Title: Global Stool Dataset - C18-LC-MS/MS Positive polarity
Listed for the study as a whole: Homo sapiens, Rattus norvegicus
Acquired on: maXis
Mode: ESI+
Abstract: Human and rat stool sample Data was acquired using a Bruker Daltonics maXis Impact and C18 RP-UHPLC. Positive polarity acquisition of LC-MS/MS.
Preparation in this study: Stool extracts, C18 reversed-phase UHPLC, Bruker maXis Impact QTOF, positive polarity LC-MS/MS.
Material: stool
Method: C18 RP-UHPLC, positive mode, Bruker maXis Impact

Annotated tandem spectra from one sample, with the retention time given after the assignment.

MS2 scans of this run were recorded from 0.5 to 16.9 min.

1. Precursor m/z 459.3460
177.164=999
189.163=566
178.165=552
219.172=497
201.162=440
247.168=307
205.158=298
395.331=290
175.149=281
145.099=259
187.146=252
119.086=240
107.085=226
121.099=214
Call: Likely formula C29H46O4 ([M+H]+, ion C29H47O4+). Retention 8.2 min.
Fragment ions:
107.085: C8H11+
119.086: C9H11+
175.149: C13H19+
177.164: C13H21+
189.163: C14H21+
201.162: C15H21+
205.158: C14H21O+
247.168: C16H23O2+
395.331: C28H43O+ (loss of CH2O2 + H2O)

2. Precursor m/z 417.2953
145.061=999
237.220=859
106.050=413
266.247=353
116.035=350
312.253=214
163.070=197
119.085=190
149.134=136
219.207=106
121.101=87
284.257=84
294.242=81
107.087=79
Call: Likely formula C21H40N2O6 ([M+H]+, ion C21H41N2O6+). Retention 8.9 min.
Fragment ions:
106.050: C3H8NO3+
116.035: C4H6NO3+
119.085: C9H11+
121.101: C9H13+
145.061: C5H9N2O3+
163.070: C5H11N2O4+
219.207: C11H27N2O2+
237.220: C16H29O+
266.247: C17H32NO+
284.257: C17H34NO2+
294.242: C18H32NO2+
312.253: C18H34NO3+
Chance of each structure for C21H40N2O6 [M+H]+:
CCCCCCCCCCCCCC(O)CC(=O)NCC(=O)NC(CO)C(=O)O (in silico): 0.18
CC(C)CCCCCCCCCCC(O)CC(=O)NCC(=O)NC(CO)C(=O)O (in silico): 0.04
not listed: 0.78

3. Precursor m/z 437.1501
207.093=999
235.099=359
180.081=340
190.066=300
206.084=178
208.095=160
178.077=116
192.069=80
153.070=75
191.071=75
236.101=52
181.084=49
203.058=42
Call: C22H21ClN6O2, seen as [M+H]+. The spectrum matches Losartan carboxylic acid, c1cc(Cn2c(CCCC)nc(Cl)c2C(=O)O)ccc1-c1ccccc1-c1nn[nH]n1 (MSI level 2). Retention 7.1 min.
Fragment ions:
153.070: C12H9+
178.077: C14H10+•
180.081: C13H10N+
190.066: C14H8N+
203.058: C8H12ClN2O2+ from *n1c(CCCC)nc(Cl)c1C(=O)O
207.093: C13H16Cl+
235.099: C13H16ClN2+

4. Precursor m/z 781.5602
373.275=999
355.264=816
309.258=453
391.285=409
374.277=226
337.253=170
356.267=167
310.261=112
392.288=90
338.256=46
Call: Ion formula C48H77O8+; adduct and structure open. Class: Steroids and steroid derivatives. Retention 7.9 min.
Fragment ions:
309.258: C23H33+
337.253: C24H33O+
355.264: C24H35O2+
373.275: C24H37O3+
391.285: C24H39O4+

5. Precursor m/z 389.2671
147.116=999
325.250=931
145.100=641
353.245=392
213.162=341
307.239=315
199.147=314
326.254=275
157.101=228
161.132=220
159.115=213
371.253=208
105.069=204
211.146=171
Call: Ion formula C24H37O4+; adduct and structure open. Retention 8.1 min.
Fragment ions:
105.069: C8H9+
145.100: C11H13+
147.116: C11H15+
157.101: C12H13+
161.132: C12H17+
199.147: C15H19+
213.162: C16H21+
325.250: C23H33O+ (loss of CH2O2 + H2O)
353.245: C24H33O2+ (loss of 2 H2O)

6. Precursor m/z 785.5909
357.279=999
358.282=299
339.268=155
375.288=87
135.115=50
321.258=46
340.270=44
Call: Ion formula C48H81O8+; adduct and structure open. Retention 7.8 min.
Fragment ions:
135.115: C10H15+
321.258: C24H33+
339.268: C24H35O+
357.279: C24H37O2+
375.288: C24H39O3+
Chance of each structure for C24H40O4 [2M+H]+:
ChenoDeoxyCholic acid, CC(CCC(=O)O)C1CCC2C3C(O)CC4CC(O)CCC4(C)C3CCC12C: 0.30
Hyodeoxycholic acid, CC(CCC(=O)O)C1CCC2C3CC(O)C4CC(O)CCC4(C)C3CCC12C: 0.06
not listed: 0.64

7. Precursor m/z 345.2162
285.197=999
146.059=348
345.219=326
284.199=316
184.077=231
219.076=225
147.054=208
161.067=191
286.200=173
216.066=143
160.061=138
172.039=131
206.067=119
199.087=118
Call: Likely formula C20H28N2O3 ([M+H]+, ion C20H29N2O3+). Retention 7.3 min.
Fragment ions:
146.059: C9H8NO+
147.054: C8H7N2O+
172.039: C10H6NO2+
184.077: C12H10NO+
199.087: C12H11N2O+
206.067: C10H10N2O3+•
216.066: C12H10NO3+
219.076: C11H11N2O3+
284.199: C19H26NO+ (loss of CH3NO2)
285.197: C18H25N2O+ (loss of C2H4O2)
345.219: C20H29N2O3+ precursor

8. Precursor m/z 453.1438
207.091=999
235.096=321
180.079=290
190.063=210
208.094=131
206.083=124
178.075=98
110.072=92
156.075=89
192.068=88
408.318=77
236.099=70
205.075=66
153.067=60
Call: Likely formula C22H21ClN6O3 ([M+H]+, ion C22H22ClN6O3+). Retention 6.1 min.
Fragment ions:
110.072: C5H8N3+
153.067: C6H14ClO2+
190.063: C8H13ClNO2+
205.075: C14H9N2+
207.091: C14H11N2+
Chance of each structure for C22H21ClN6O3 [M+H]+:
CC(O)CCc1nc(Cl)c(C(=O)O)n1Cc1ccc(-c2ccccc2-c2nn[nH]n2)cc1 (in silico): 0.09
CCCC(O)c1nc(Cl)c(C(=O)O)n1Cc1ccc(-c2ccccc2-c2nn[nH]n2)cc1 (in silico): 0.03
not listed: 0.88

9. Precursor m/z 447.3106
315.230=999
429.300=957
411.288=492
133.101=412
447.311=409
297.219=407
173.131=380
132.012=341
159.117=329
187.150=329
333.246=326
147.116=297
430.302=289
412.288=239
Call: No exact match. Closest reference: Hecogenin, CC1CCC2(OC1)OC1CC3C4CCC5CC(O)CCC5(C)C4CC(=O)C3(C)C1C2C ([M+H]+ 431.3156), shifted by +15.9949 (+O). Ion C27H43O5+, neutral C27H42O5. The scaffold is a hypothesis. Retention 8.3 min.
Fragment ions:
133.101: C10H13+
147.116: C11H15+
159.117: C12H15+
173.131: C13H17+
297.219: C21H29O+
315.230: C21H31O2+
411.288: C27H39O3+ (loss of 2 H2O)
429.300: C27H41O4+ (loss of H2O)
447.311: C27H43O5+ precursor

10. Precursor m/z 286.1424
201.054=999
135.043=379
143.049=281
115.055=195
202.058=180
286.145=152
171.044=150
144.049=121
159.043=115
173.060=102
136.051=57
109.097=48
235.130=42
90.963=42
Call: Level 3: C17H19NO3 | [M+H]+ | Piperine or isomer | O=C(C=CC=Cc1ccc2c(c1)OCO2)N1CCCCC1. Retention 7.7 min.
Fragment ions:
115.055: C9H7+
135.043: C8H7O2+
143.049: C10H7O+
159.043: C10H7O2+
171.044: C11H7O2+
173.060: C11H9O2+
201.054: C12H9O3+ (loss of C5H11N)
286.145: C17H20NO3+ precursor

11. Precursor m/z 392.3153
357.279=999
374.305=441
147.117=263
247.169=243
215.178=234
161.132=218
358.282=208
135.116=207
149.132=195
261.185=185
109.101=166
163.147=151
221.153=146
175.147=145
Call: Ion formula C24H42NO3+; adduct and structure open. Retention 6.5 min.
Fragment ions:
109.101: C8H13+
135.116: C10H15+
147.117: C11H15+
149.132: C11H17+
161.132: C12H17+
163.147: C12H19+
175.147: C13H19+
215.178: C16H23+
221.153: C14H21O2+
247.169: C16H23O2+
261.185: C17H25O2+
357.279: C24H37O2+ (loss of H2O + NH3)
374.305: C24H40NO2+ (loss of H2O)

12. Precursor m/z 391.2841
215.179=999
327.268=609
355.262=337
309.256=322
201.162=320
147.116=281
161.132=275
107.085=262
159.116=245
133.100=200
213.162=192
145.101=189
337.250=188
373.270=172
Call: Level 2: 12-Ketolithocholic acid | C24H38O4 | [M+H]+ | CC(CCC(=O)O)C1CCC2C3CCC4CC(O)CCC4(C)C3CC(=O)C12C. Retention 7.4 min.
Fragment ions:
107.085: C8H11+
133.100: C10H13+
145.101: C11H13+
147.116: C11H15+
159.116: C12H15+
161.132: C12H17+
201.162: C15H21+
213.162: C16H21+
215.179: C16H23+
309.256: C23H33+ (loss of CH6O4)
327.268: C23H35O+ (loss of CH2O2 + H2O)
337.250: C24H33O+ (loss of 3 H2O)
355.262: C24H35O2+ (loss of 2 H2O)
373.270: C24H37O3+ (loss of H2O)

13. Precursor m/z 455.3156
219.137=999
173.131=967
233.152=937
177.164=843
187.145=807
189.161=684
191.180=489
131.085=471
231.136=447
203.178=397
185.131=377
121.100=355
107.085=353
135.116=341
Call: Ion formula C29H43O4+; adduct and structure open. Retention 8.3 min.
Fragment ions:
107.085: C8H11+
131.085: C10H11+
135.116: C10H15+
177.164: C13H21+
185.131: C14H17+
191.180: C14H23+
203.178: C15H23+
219.137: C14H19O2+
231.136: C15H19O2+
233.152: C15H21O2+

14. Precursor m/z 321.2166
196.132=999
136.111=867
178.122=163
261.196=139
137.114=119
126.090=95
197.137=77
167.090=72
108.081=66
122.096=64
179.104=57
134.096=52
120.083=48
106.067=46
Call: Tentative composition C18H29N2O3+. Retention 6.1 min.
Fragment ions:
108.081: C7H10N+
122.096: C8H12N+
126.090: C7H12NO+
134.096: C9H12N+
136.111: C9H14N+
178.122: C11H16NO+
196.132: C11H18NO2+
261.196: C16H25N2O+ (loss of C2H4O2)

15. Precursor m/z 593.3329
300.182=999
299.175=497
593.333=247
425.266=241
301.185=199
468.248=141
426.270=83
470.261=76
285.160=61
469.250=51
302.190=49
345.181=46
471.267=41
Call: Likely formula C33H44N4O6 ([M+H]+, ion C33H45N4O6+). Retention 5.7 min.
Fragment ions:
285.160: C17H21N2O2+
299.175: C18H23N2O2+
345.181: C19H25N2O4+
468.248: C26H34N3O5+
470.261: C26H36N3O5+
471.267: C30H35N2O3+
593.333: C33H45N4O6+ precursor
Chance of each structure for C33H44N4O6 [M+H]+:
Urobilinogen, CCC1=C(C)C(Cc2[nH]c(Cc3[nH]c(CC4NC(=O)C(C)=C4CC)c(C)c3CCC(=O)O)c(CCC(=O)O)c2C)NC1=O: 0.49
CCC=C(C)C(Cc1[nH]c(C=C2N=C(CC3NC(=O)C(C)=C3CC)C(C)=C2CCC(=O)O)c(CCC(=O)O)c1C)NC=O: 0.04
not listed: 0.47

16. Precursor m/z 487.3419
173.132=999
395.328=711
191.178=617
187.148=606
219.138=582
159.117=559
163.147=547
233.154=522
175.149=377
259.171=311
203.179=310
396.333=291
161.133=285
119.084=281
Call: Level 3: related to the [M+H]+ ion of Platanic acid, CC(=O)C1CCC2(C(=O)O)CCC3(C)C(CCC4C5(C)CCC(O)C(C)(C)C5CCC43C)C12, with +CO (+27.9949 Da). That gives C30H46O5 ([M+H]+). The link is tentative. Retention 9.0 min.
Fragment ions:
159.117: C12H15+
161.133: C12H17+
163.147: C12H19+
173.132: C13H17+
175.149: C13H19+
187.148: C14H19+
191.178: C14H23+
203.179: C15H23+
219.138: C14H19O2+
233.154: C15H21O2+
395.328: C28H43O+ (loss of C2H4O4)

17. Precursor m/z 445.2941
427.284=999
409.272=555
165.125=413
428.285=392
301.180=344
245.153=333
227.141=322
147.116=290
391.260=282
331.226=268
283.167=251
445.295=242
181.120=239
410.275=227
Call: Ion formula C27H41O5+; adduct and structure open. Retention 8.0 min.
Fragment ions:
147.116: C11H15+
227.141: C16H19O+
245.153: C16H21O2+
283.167: C19H23O2+
301.180: C19H25O3+
331.226: C21H31O3+
409.272: C27H37O3+ (loss of 2 H2O)
427.284: C27H39O4+ (loss of H2O)
445.295: C27H41O5+ precursor
Chance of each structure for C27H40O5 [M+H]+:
CC1CCC2(OC1)OC1CC3C4=C(CC(=O)C3(C)C1C2C)C1(C)CC(O)C(O)CC1CC4: 0.10
not listed: 0.90

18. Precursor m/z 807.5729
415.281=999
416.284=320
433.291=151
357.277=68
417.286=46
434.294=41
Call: Ion formula C48H80NaO8+; adduct and structure open. Class: Steroids and steroid derivatives. Retention 8.4 min.

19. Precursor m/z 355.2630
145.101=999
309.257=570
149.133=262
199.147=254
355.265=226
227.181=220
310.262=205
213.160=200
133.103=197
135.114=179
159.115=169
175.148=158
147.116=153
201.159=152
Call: Ion formula C24H35O2+; adduct and structure open. Possibly formed in the source. Retention 7.9 min.
Fragment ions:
145.101: C11H13+
147.116: C11H15+
149.133: C11H17+
175.148: C13H19+
199.147: C15H19+
227.181: C17H23+
309.257: C23H33+ (loss of CH2O2)
355.265: C24H35O2+ precursor

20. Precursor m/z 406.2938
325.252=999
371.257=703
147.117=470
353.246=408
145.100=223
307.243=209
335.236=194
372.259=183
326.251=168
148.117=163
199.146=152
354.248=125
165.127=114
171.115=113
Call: Likely formula C24H36O4 ([M+NH4]+, ion C24H40NO4+). Retention 8.0 min.
Fragment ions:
145.100: C11H13+
147.117: C11H15+
165.127: C11H17O+
307.243: C23H31+ (loss of CH9NO4)
325.252: C23H33O+ (loss of CH7NO3)
335.236: C24H31O+ (loss of H9NO3)
353.246: C24H33O2+ (loss of 2 H2O + NH3)
371.257: C24H35O3+ (loss of H2O + NH3)
Chance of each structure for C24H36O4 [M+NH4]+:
3,12-Diketocholanic acid, CC(CCC(=O)O)C1CCC2C3CCC4CC(=O)CCC4(C)C3CC(=O)C12C: 0.45
3,7-Diketocholanic acid, CC(CCC(=O)O)C1CCC2C3C(=O)CC4CC(=O)CCC4(C)C3CCC12C: 0.07
not listed: 0.48

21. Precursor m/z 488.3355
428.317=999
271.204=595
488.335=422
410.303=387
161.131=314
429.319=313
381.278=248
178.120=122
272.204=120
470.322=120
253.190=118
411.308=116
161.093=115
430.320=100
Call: Likely formula C29H45NO5 ([M+H]+, ion C29H46NO5+). Retention 6.5 min.
Fragment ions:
161.131: C12H17+
271.204: C19H27O+
381.278: C26H37O2+
410.303: C27H40NO2+ (loss of C2H6O3)
428.317: C27H42NO3+ (loss of C2H4O2)
470.322: C29H44NO4+ (loss of H2O)
488.335: C29H46NO5+ precursor

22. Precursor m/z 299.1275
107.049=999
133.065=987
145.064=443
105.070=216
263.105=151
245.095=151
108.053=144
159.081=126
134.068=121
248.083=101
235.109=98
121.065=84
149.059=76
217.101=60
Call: C18H18O4, [M+H]+: Enterolactone or an isomer (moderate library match). O=C1OCC(Cc2cccc(O)c2)C1Cc1cccc(O)c1. Retention 6.0 min.
Fragment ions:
105.070: C8H9+
107.049: C7H7O+
121.065: C8H9O+
133.065: C9H9O+
145.064: C10H9O+
149.059: C9H9O2+
159.081: C11H11O+
217.101: C17H13+ (loss of CH6O4)
245.095: C18H13O+ (loss of 3 H2O)
248.083: C17H12O2+•
263.105: C18H15O2+ (loss of 2 H2O)

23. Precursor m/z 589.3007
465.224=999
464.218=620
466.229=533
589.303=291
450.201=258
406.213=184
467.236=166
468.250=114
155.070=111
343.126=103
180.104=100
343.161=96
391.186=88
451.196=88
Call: Likely formula C33H40N4O6 ([M+H]+, ion C33H41N4O6+). Class: Tetrapyrroles and derivatives. Retention 6.0 min.
Fragment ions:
155.070: C8H11O3+
343.126: C18H19N2O5+
343.161: C14H23N4O6+
391.186: C20H27N2O6+
450.201: C25H28N3O5+
451.196: C24H27N4O5+
465.224: C28H33O6+
589.303: C33H41N4O6+ precursor
Chance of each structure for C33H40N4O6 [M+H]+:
CCC1=C(C)C(=CC2=NC(=Cc3[nH]c(CC4NC(=O)C(C)=C4CC)c(C)c3CCC(=O)O)C(CCC(=O)O)=C2C)NC1=O (in silico): 0.14
not listed: 0.86

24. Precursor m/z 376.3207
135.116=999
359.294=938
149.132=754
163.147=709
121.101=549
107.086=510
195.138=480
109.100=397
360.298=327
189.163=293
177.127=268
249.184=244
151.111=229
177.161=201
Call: Ion formula C24H42NO2+; adduct and structure open. Class: Steroids and steroid derivatives. Retention 7.2 min.
Fragment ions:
107.086: C8H11+
109.100: C8H13+
121.101: C9H13+
135.116: C10H15+
149.132: C11H17+
151.111: C10H15O+
163.147: C12H19+
177.127: C12H17O+
189.163: C14H21+
195.138: C12H19O2+
249.184: C16H25O2+
359.294: C24H39O2+ (loss of NH3)

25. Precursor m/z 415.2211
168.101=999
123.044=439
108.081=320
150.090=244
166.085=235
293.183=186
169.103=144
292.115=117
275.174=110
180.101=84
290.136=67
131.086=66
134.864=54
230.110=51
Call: Ion formula C23H31N2O5+; adduct and structure open. Retention 5.9 min.
Fragment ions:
108.081: C7H10N+
123.044: C7H7O2+
131.086: C10H11+
150.090: C9H12NO+
166.085: C9H12NO2+
168.101: C9H14NO2+
180.101: C10H14NO2+
275.174: C16H23N2O2+

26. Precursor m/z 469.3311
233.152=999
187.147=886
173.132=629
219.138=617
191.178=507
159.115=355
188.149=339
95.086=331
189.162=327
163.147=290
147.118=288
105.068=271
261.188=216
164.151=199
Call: Ion formula C30H45O4+; adduct and structure open. Retention 8.9 min.
Fragment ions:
95.086: C7H11+
147.118: C11H15+
163.147: C12H19+
173.132: C13H17+
187.147: C14H19+
189.162: C14H21+
191.178: C14H23+
219.138: C14H19O2+
233.152: C15H21O2+

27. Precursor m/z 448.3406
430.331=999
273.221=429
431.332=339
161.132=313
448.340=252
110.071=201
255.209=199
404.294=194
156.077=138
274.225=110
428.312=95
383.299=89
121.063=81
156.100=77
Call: Ion formula C27H46NO4+; adduct and structure open. Class: Steroids and steroid derivatives. Retention 5.5 min.
Fragment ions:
161.132: C12H17+
255.209: C19H27+
273.221: C19H29O+
404.294: C25H40O4+•
430.331: C27H44NO3+ (loss of H2O)
448.340: C27H46NO4+ precursor

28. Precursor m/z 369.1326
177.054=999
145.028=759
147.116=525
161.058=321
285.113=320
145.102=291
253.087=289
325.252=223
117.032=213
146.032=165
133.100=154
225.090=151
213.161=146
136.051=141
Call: curcumin, COc1cc(C=CC(=O)CC(=O)C=Cc2ccc(O)c(OC)c2)ccc1O or a close isomer (C21H20O6, [M+H]+). Retention 8.0 min.
Fragment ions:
117.032: C8H5O+
133.100: C10H13+
136.051: C8H8O2+•
145.028: C9H5O2+
145.102: C11H13+
147.116: C11H15+
177.054: C10H9O3+
225.090: C15H13O2+
253.087: C16H13O3+
285.113: C17H17O4+ (loss of C4H4O2)
Chance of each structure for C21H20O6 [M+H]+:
curcumin, COc1cc(C=CC(=O)CC(=O)C=Cc2ccc(O)c(OC)c2)ccc1O: 0.48
COc1ccc(C=CC(=O)CC(=O)C=Cc2cccc(O)c2OC)cc1O: 0.27
COc1ccc(C=CC(=O)CC(=O)C=Cc2ccc(O)c(OC)c2)cc1O: 0.09
not listed: 0.16

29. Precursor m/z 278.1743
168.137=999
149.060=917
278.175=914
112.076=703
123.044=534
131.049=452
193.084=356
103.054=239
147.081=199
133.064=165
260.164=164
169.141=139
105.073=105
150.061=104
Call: Likely formula C16H23NO3 ([M+H]+, ion C16H24NO3+). Retention 5.7 min.
Fragment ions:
103.054: C8H7+
112.076: C6H10NO+
123.044: C7H7O2+
131.049: C9H7O+
133.064: C9H9O+
147.081: C10H11O+
149.060: C9H9O2+
168.137: C10H18NO+
260.164: C16H22NO2+ (loss of H2O)
278.175: C16H24NO3+ precursor
Chance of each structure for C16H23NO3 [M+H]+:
O=C(CCCCc1ccc(O)c(O)c1)N1CCCCC1: 0.44
not listed: 0.56

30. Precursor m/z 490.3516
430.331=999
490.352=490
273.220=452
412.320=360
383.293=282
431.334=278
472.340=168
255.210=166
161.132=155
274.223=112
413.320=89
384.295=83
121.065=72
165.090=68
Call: Likely formula C29H47NO5 ([M+H]+, ion C29H48NO5+). Retention 6.2 min.
Fragment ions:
121.065: C8H9O+
161.132: C12H17+
165.090: C10H13O2+
255.210: C19H27+
273.220: C19H29O+
383.293: C26H39O2+
412.320: C27H42NO2+ (loss of C2H6O3)
430.331: C27H44NO3+ (loss of C2H4O2)
472.340: C29H46NO4+ (loss of H2O)
490.352: C29H48NO5+ precursor
Chance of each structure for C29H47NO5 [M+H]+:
CC(=O)OC1CC(CO)CNC12OC1CC3C4CCC5CC(O)CCC5(C)C4CCC3(C)C1C2C (in silico): 0.15
CC(=O)OC1CCC2(C)C(CCC3C2CCC2(C)C3CC3OC4(NCC(CO)CC4O)C(C)C32)C1 (in silico): 0.03
not listed: 0.82
